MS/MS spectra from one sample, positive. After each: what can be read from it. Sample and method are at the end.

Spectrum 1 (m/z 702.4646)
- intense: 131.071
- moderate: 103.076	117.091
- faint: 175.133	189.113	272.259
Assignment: Likely formula C33H64O14 ([M+NH4]+, ion C33H68NO14+). Class: Carboxylic acids and derivatives. Estimated probability 0.90. Retention 9.4 min.
Peak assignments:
- 103.076 C5H11O2+
- 117.091 C6H13O2+
- 131.071 C6H11O3+
- 175.133 C9H19O3+
- 189.113 C9H17O4+
- 272.259 C16H34NO2+

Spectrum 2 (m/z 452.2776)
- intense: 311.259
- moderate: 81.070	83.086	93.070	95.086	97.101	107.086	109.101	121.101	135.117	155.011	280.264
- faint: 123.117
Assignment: LPE 16:1, C21H42NO7P, [M+H]+; lysophosphatidylethanolamine by its class-specific fragments. Double-bond position and branching are not determined. Retention 9.8 min.
Peak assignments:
- 81.070 C6H9+
- 83.086 C6H11+
- 93.070 C7H9+
- 95.086 C7H11+
- 97.101 C7H13+
- 107.086 C8H11+
- 109.101 C8H13+
- 121.101 C9H13+
- 123.117 C9H15+
- 135.117 C10H15+
- 155.011 C3H8O5P+
- 280.264 C18H34NO+
- 311.259 C19H35O3+

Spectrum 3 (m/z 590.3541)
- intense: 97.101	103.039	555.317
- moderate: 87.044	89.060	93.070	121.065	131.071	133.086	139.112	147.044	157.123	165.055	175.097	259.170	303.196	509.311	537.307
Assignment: Likely formula C29H48O11 ([M+NH4]+, ion C29H52NO11+). Estimated probability 0.99. Retention 9.2 min.
Peak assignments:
- 87.044 C4H7O2+
- 89.060 C4H9O2+
- 93.070 C7H9+
- 97.101 C7H13+
- 103.039 C4H7O3+
- 121.065 C8H9O+
- 131.071 C6H11O3+
- 139.112 C9H15O+
- 147.044 C9H7O2+
- 157.123 C9H17O2+
- 165.055 C9H9O3+
- 175.097 C8H15O4+
- 259.170 C17H23O2+
- 303.196 C19H27O3+
- 509.311 C28H45O8+
- 537.307 C29H45O9+
- 555.317 C29H47O10+

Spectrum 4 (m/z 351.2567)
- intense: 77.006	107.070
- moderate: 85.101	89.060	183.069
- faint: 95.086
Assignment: Ion formula probably C18H39O4S+. Estimated probability 0.56. Retention 9.3 min.
Peak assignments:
- 77.006 C2H5OS+
- 85.101 C6H13+
- 95.086 C7H11+
- 107.070 C4H11O3+
- 183.069 C6H15O4S+

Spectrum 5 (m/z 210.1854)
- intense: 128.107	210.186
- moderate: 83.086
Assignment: Ion formula C13H24NO+; adduct and structure open. Estimated probability 1.00. Retention 9.8 min.
Peak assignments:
- 83.086 C6H11+
- 128.107 C7H14NO+
- 210.186 C13H24NO+ (precursor)

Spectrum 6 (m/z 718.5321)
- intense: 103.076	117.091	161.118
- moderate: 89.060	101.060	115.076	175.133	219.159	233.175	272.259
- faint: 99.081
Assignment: Ion formula C35H76NO13+; adduct and structure open. Estimated probability 0.93. Retention 9.5 min.
Peak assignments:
- 89.060 C4H9O2+
- 99.081 C6H11O+
- 101.060 C5H9O2+
- 103.076 C5H11O2+
- 115.076 C6H11O2+
- 117.091 C6H13O2+
- 161.118 C8H17O3+
- 175.133 C9H19O3+
- 219.159 C11H23O4+
- 233.175 C12H25O4+
- 272.259 C16H34NO2+

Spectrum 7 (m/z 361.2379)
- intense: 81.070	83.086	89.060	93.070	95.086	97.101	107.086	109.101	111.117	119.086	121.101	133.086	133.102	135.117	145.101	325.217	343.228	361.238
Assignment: Likely formula C22H32O4 ([M+H]+, ion C22H33O4+). Estimated probability 0.83. Retention 9.4 min.
Peak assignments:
- 81.070 C6H9+
- 83.086 C6H11+
- 93.070 C7H9+
- 95.086 C7H11+
- 97.101 C7H13+
- 107.086 C8H11+
- 109.101 C8H13+
- 111.117 C8H15+
- 119.086 C9H11+
- 121.101 C9H13+
- 135.117 C10H15+
- 145.101 C11H13+
- 325.217 C22H29O2+
- 343.228 C22H31O3+
- 361.238 C22H33O4+ (precursor)

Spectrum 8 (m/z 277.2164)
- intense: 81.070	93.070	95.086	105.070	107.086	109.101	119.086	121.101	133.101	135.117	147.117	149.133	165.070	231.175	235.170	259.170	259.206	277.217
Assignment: Ion formula C18H29O2+; adduct and structure open. Estimated probability 1.00. Retention 9.8 min.
Peak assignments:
- 81.070 C6H9+
- 93.070 C7H9+
- 95.086 C7H11+
- 105.070 C8H9+
- 107.086 C8H11+
- 109.101 C8H13+
- 119.086 C9H11+
- 121.101 C9H13+
- 135.117 C10H15+
- 147.117 C11H15+
- 149.133 C11H17+
- 231.175 C16H23O+
- 235.170 C15H23O2+
- 259.206 C18H27O+
- 277.217 C18H29O2+ (precursor)

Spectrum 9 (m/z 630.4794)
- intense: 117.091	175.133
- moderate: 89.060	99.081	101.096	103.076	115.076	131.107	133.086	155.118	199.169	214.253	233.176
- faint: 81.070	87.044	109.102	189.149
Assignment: Likely formula C31H64O11 ([M+NH4]+, ion C31H68NO11+). Class: Organooxygen compounds. Estimated probability 0.91. Retention 9.9 min.
Peak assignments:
- 81.070 C6H9+
- 87.044 C4H7O2+
- 89.060 C4H9O2+
- 99.081 C6H11O+
- 101.096 C6H13O+
- 103.076 C5H11O2+
- 109.102 C8H13+
- 115.076 C6H11O2+
- 117.091 C6H13O2+
- 131.107 C7H15O2+
- 175.133 C9H19O3+
- 189.149 C10H21O3+
- 199.169 C12H23O2+
- 214.253 C14H32N+
- 233.176 C12H25O4+
Chance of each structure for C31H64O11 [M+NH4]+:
- COC(C)COC(C)COC(C)COC(C)COC(C)COC(C)COC(C)COC(C)COC(C)COC(C)CO (34%)
- COCC(C)OCC(C)OCC(C)OCC(C)OCC(C)OCC(C)OCC(C)OCC(C)OCC(C)OCC(C)O (in silico) (7%)
- none of these (59%)

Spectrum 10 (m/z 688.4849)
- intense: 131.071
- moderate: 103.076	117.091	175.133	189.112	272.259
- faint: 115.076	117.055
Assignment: Likely formula C33H66O13 ([M+NH4]+, ion C33H70NO13+). Estimated probability 0.97. Retention 9.5 min.
Peak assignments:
- 103.076 C5H11O2+
- 115.076 C6H11O2+
- 117.055 C5H9O3+
- 117.091 C6H13O2+
- 131.071 C6H11O3+
- 175.133 C9H19O3+
- 189.112 C9H17O4+
- 272.259 C16H34NO2+
Chance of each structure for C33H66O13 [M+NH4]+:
- CC(O)COC(C)COC(C)COC(C)COC(C)COC(C)COC(C)COC(C)COC(C)COC(C)COC(C)C(=O)O (in silico) (12%)
- CC(O)COC(C)COC(C)COC(C)COC(C)COC(C)COC(C)COC(C)COC(C)COC(C)COCCC(=O)O (6%)
- none of these (82%)

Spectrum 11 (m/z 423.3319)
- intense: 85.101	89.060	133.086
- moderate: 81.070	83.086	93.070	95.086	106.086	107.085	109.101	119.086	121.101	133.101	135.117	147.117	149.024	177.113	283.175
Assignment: Ion formula C22H47O7+; adduct and structure open. Another ion of the same compound would help confirm this. Estimated probability 0.93. Retention 10.1 min.
Peak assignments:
- 81.070 C6H9+
- 83.086 C6H11+
- 85.101 C6H13+
- 89.060 C4H9O2+
- 93.070 C7H9+
- 95.086 C7H11+
- 107.085 C8H11+
- 109.101 C8H13+
- 119.086 C9H11+
- 121.101 C9H13+
- 135.117 C10H15+
- 147.117 C11H15+
- 177.113 C8H17O4+
- 283.175 C12H27O7+

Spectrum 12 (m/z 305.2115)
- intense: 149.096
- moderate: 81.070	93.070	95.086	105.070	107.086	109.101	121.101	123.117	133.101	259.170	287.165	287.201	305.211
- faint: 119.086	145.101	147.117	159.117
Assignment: Ion formula C19H29O3+; adduct and structure open. Estimated probability 0.99. Retention 9.3 min.
Peak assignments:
- 81.070 C6H9+
- 93.070 C7H9+
- 95.086 C7H11+
- 105.070 C8H9+
- 107.086 C8H11+
- 109.101 C8H13+
- 119.086 C9H11+
- 121.101 C9H13+
- 123.117 C9H15+
- 145.101 C11H13+
- 147.117 C11H15+
- 149.096 C10H13O+
- 159.117 C12H15+
- 259.170 C17H23O2+
- 287.201 C19H27O2+
- 305.211 C19H29O3+ (precursor)

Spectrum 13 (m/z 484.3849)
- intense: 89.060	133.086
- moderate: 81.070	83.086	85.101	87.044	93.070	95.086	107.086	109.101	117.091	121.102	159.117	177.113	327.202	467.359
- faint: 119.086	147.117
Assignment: Likely formula C24H50O8 ([M+NH4]+, ion C24H54NO8+). Class: Organooxygen compounds. Estimated probability 0.98. Retention 10.2 min.
Peak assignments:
- 81.070 C6H9+
- 83.086 C6H11+
- 85.101 C6H13+
- 87.044 C4H7O2+
- 89.060 C4H9O2+
- 93.070 C7H9+
- 95.086 C7H11+
- 107.086 C8H11+
- 109.101 C8H13+
- 117.091 C6H13O2+
- 119.086 C9H11+
- 121.102 C9H13+
- 147.117 C11H15+
- 159.117 C12H15+
- 177.113 C8H17O4+
- 327.202 C14H31O8+
- 467.359 C24H51O8+
Chance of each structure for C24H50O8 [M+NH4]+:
- CCCCCCCCCCOCCOCCOCCOCCOCCOCCOCCO (50%)
- none of these (50%)

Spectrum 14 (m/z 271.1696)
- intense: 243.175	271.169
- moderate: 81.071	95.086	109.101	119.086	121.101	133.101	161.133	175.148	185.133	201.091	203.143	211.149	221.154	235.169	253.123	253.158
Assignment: Ion formula C18H23O2+; adduct and structure open. Estimated probability 0.99. Retention 9.9 min.
Peak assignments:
- 95.086 C7H11+
- 109.101 C8H13+
- 119.086 C9H11+
- 121.101 C9H13+
- 161.133 C12H17+
- 175.148 C13H19+
- 185.133 C14H17+
- 201.091 C13H13O2+
- 203.143 C14H19O+
- 211.149 C16H19+
- 221.154 C14H21O2+
- 243.175 C17H23O+
- 253.158 C18H21O+
- 271.169 C18H23O2+ (precursor)

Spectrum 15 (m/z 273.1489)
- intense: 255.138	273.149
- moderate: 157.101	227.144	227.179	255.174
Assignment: Ion formula C17H21O3+; adduct and structure open. Estimated probability 1.00. Retention 9.4 min.
Peak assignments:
- 157.101 C12H13+
- 227.144 C16H19O+
- 255.138 C17H19O2+
- 273.149 C17H21O3+ (precursor)

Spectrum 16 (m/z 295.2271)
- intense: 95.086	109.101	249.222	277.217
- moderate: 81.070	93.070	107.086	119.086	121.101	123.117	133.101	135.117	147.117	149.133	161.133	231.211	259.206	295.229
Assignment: Likely formula C18H30O3 ([M+H]+, ion C18H31O3+). Estimated probability 0.86. Retention 10.1 min.
Peak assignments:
- 81.070 C6H9+
- 93.070 C7H9+
- 95.086 C7H11+
- 107.086 C8H11+
- 109.101 C8H13+
- 119.086 C9H11+
- 121.101 C9H13+
- 123.117 C9H15+
- 135.117 C10H15+
- 147.117 C11H15+
- 149.133 C11H17+
- 161.133 C12H17+
- 231.211 C17H27+
- 249.222 C17H29O+
- 259.206 C18H27O+
- 277.217 C18H29O2+
- 295.229 C18H31O3+ (precursor)
Chance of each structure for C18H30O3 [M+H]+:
- 13-(3-oxocyclopenten-1-yl)tridecanoic acid, O=C(O)CCCCCCCCCCCCC1=CC(=O)CC1 (8%)
- CCCCCC1=C(CCCCCCCC(=O)O)CCC1=O (in silico) (4%)
- 8-((1R,5S)-2-oxo-5-pentylcyclopent-3-en-1-yl)octanoic acid, CCCCCC1C=CC(=O)C1CCCCCCCC(=O)O (4%)
- none of these (84%)

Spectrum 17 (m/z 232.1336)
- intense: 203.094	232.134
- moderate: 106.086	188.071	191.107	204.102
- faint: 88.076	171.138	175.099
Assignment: [M+H]+ of 7-Diethylamino-4-methylcoumarin (C14H17NO2); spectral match. CCN(CC)c1ccc2c(C)cc(=O)oc2c1. Compound class: Phenylpropanoids and polyketides > Coumarins and derivatives. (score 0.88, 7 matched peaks). Retention 9.5 min.
Peak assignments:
- 188.071 C11H10NO2+
- 203.094 C12H13NO2+•
- 204.102 C12H14NO2+
- 232.134 C14H18NO2+ (precursor)

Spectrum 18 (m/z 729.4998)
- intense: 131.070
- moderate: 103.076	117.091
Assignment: Ion formula C36H73O14+; adduct and structure open. Class: Organooxygen compounds. Estimated probability 0.92. Retention 9.8 min.
Peak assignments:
- 103.076 C5H11O2+
- 117.091 C6H13O2+
- 131.070 C6H11O3+

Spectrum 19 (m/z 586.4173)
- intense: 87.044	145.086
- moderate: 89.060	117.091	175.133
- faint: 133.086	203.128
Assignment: Likely formula C28H56O11 ([M+NH4]+, ion C28H60NO11+). Estimated probability 0.91. Retention 9.7 min.
Peak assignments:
- 87.044 C4H7O2+
- 89.060 C4H9O2+
- 117.091 C6H13O2+
- 145.086 C7H13O3+
- 175.133 C9H19O3+
- 203.128 C10H19O4+

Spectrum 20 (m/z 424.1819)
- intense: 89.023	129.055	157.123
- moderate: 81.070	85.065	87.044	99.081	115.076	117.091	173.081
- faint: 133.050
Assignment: Likely formula C17H26O11 ([M+NH4]+, ion C17H30NO11+). Class: Carboxylic acids and derivatives. Estimated probability 0.79. Retention 9.2 min.
Peak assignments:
- 81.070 C6H9+
- 85.065 C5H9O+
- 87.044 C4H7O2+
- 89.023 C3H5O3+
- 99.081 C6H11O+
- 115.076 C6H11O2+
- 117.091 C6H13O2+
- 129.055 C6H9O3+
- 133.050 C5H9O4+
- 157.123 C9H17O2+
- 173.081 C8H13O4+
Chance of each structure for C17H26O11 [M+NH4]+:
- C=CCOC(=O)OCCOCCOC(=O)OCCOCCOC(=O)OCC=C (in silico) (14%)
- none of these (86%)

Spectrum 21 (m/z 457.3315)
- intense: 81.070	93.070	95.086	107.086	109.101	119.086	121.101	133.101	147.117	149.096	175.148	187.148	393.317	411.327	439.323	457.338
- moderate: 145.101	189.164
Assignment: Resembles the [M+H]+ spectrum of Betulonic acid (C=C(C)C1CCC2(C(=O)O)CCC3(C)C(CCC4C5(C)CCC(=O)C(C)(C)C5CCC43C)C12, m/z 455.3520); the precursor differs by +O -CH2. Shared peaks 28, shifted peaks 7. Ion C29H45O4+, neutral C29H44O4. The link is tentative. Retention 10.2 min.
Peak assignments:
- 81.070 C6H9+
- 93.070 C7H9+
- 95.086 C7H11+
- 107.086 C8H11+
- 109.101 C8H13+
- 119.086 C9H11+
- 121.101 C9H13+
- 145.101 C11H13+
- 147.117 C11H15+
- 149.096 C10H13O+
- 175.148 C13H19+
- 187.148 C14H19+
- 189.164 C14H21+
- 411.327 C28H43O2+

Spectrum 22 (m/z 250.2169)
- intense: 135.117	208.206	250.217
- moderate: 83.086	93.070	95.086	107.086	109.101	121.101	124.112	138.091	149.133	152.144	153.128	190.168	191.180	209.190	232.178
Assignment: Ion formula C16H28NO+; adduct and structure open. Estimated probability 0.99. Retention 9.4 min.
Peak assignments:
- 83.086 C6H11+
- 93.070 C7H9+
- 95.086 C7H11+
- 107.086 C8H11+
- 109.101 C8H13+
- 121.101 C9H13+
- 124.112 C8H14N+
- 135.117 C10H15+
- 138.091 C8H12NO+
- 149.133 C11H17+
- 152.144 C10H18N+
- 153.128 C10H17O+
- 191.180 C14H23+
- 208.206 C14H26N+
- 209.190 C14H25O+
- 250.217 C16H28NO+ (precursor)

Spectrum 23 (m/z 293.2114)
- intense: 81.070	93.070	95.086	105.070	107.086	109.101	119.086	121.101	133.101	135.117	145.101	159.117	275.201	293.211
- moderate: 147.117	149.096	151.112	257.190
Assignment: Ion formula C18H29O3+; adduct and structure open. Class: Fatty Acyls. Estimated probability 1.00. Retention 9.8 min.
Peak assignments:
- 81.070 C6H9+
- 93.070 C7H9+
- 95.086 C7H11+
- 105.070 C8H9+
- 107.086 C8H11+
- 109.101 C8H13+
- 119.086 C9H11+
- 121.101 C9H13+
- 135.117 C10H15+
- 145.101 C11H13+
- 147.117 C11H15+
- 149.096 C10H13O+
- 151.112 C10H15O+
- 159.117 C12H15+
- 257.190 C18H25O+
- 275.201 C18H27O2+
- 293.211 C18H29O3+ (precursor)

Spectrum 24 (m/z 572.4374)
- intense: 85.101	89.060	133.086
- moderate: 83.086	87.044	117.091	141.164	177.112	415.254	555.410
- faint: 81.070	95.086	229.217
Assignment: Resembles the [M+NH4]+ spectrum of Polidocanol (CCCCCCCCCCCCOCCOCCOCCOCCOCCOCCOCCOCCOCCO, m/z 600.4681); the precursor differs by -C2H4. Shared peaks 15, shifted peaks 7. Formula C28H58O10, [M+NH4]+. Likely change: C2H4 fewer (chain two carbons shorter). Treat the relationship as a lead only. Retention 10.2 min.
Peak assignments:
- 83.086 C6H11+
- 85.101 C6H13+
- 87.044 C4H7O2+
- 89.060 C4H9O2+
- 117.091 C6H13O2+
- 141.164 C10H21+
- 177.112 C8H17O4+
- 229.217 C14H29O2+
- 415.254 C18H39O10+
- 555.410 C28H59O10+

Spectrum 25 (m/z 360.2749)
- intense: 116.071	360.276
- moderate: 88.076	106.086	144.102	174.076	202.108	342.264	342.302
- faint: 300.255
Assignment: Likely formula C19H37NO5 ([M+H]+, ion C19H38NO5+). Estimated probability 0.95. Retention 9.2 min.
Peak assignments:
- 88.076 C4H10NO+
- 106.086 C4H12NO2+
- 116.071 C5H10NO2+
- 144.102 C7H14NO2+
- 174.076 C7H12NO4+
- 202.108 C9H16NO4+
- 300.255 C17H34NO3+
- 342.264 C19H36NO4+
- 360.276 C19H38NO5+ (precursor)

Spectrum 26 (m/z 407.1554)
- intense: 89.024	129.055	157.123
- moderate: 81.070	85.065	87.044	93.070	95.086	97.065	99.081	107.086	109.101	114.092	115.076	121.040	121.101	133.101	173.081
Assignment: Ion formula probably C17H27O11+. Estimated probability 0.56. Retention 9.2 min.
Peak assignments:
- 81.070 C6H9+
- 85.065 C5H9O+
- 87.044 C4H7O2+
- 89.024 C3H5O3+
- 93.070 C7H9+
- 95.086 C7H11+
- 97.065 C6H9O+
- 99.081 C6H11O+
- 107.086 C8H11+
- 109.101 C8H13+
- 115.076 C6H11O2+
- 121.101 C9H13+
- 129.055 C6H9O3+
- 157.123 C9H17O2+
- 173.081 C8H13O4+

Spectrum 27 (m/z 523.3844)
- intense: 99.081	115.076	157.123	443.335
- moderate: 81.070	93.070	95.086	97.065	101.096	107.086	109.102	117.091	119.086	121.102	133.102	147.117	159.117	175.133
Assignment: Ion formula C27H55O9+; adduct and structure open. Another ion of the same compound would help confirm this. Estimated probability 0.97. Retention 10.0 min.
Peak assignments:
- 81.070 C6H9+
- 93.070 C7H9+
- 95.086 C7H11+
- 97.065 C6H9O+
- 99.081 C6H11O+
- 101.096 C6H13O+
- 107.086 C8H11+
- 109.102 C8H13+
- 115.076 C6H11O2+
- 117.091 C6H13O2+
- 119.086 C9H11+
- 121.102 C9H13+
- 147.117 C11H15+
- 157.123 C9H17O2+
- 159.117 C12H15+
- 175.133 C9H19O3+

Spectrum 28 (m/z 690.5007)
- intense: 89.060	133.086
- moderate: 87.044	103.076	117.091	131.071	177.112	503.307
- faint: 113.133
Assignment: Likely formula C33H68O13 ([M+NH4]+, ion C33H72NO13+). Class: Organooxygen compounds. Estimated probability 0.94. Retention 9.9 min.
Peak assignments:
- 87.044 C4H7O2+
- 89.060 C4H9O2+
- 103.076 C5H11O2+
- 113.133 C8H17+
- 117.091 C6H13O2+
- 131.071 C6H11O3+
- 177.112 C8H17O4+
- 503.307 C22H47O12+
Chance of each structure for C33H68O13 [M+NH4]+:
- CCCCCCCCCOCCOCCOCCOCCOCCOCCOCCOCCOCCOCCOCCOCCO (53%)
- none of these (47%)

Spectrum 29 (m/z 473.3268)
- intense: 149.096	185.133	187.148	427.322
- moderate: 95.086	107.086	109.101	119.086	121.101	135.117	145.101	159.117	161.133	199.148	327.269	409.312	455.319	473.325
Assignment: Level 3: related to the [M+H]+ ion of Platanic acid, CC(=O)C1CCC2(C(=O)O)CCC3(C)C(CCC4C5(C)CCC(O)C(C)(C)C5CCC43C)C12, with +O -H2 (+13.9793 Da). (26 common, 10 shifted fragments) That gives C29H44O5 ([M+H]+). Suggests CH2 oxidized to a carbonyl. The formula is firmer than the structure. Retention 9.2 min.
Peak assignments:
- 95.086 C7H11+
- 107.086 C8H11+
- 109.101 C8H13+
- 119.086 C9H11+
- 121.101 C9H13+
- 135.117 C10H15+
- 145.101 C11H13+
- 149.096 C10H13O+
- 159.117 C12H15+
- 161.133 C12H17+
- 185.133 C14H17+
- 187.148 C14H19+
- 427.322 C28H43O3+
- 473.325 C29H45O5+ (precursor)

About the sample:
Source given for the study: environmental samples
Acquired on: Q Exactive
Sample: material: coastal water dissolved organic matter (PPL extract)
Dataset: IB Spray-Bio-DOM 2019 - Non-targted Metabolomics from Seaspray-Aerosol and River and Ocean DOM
